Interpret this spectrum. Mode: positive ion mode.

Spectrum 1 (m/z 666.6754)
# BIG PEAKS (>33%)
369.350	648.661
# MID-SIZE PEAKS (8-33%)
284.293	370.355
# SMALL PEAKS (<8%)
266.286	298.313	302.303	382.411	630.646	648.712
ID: C43H88NO3+; most likely C43H87NO3 as [M+H]+. No structure assigned. Likely class: Sphingolipids. tR 559 s.
Peaks: 284.293 = C18H38NO+; 298.313 = C19H40NO+; 648.661 = C43H86NO2+ loss of H2O

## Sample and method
Organism or sample type: Homo sapiens
Run details: material: fasted plasma; clinical group: bipolar disorder (type I); method: positive mode QTOF
Title: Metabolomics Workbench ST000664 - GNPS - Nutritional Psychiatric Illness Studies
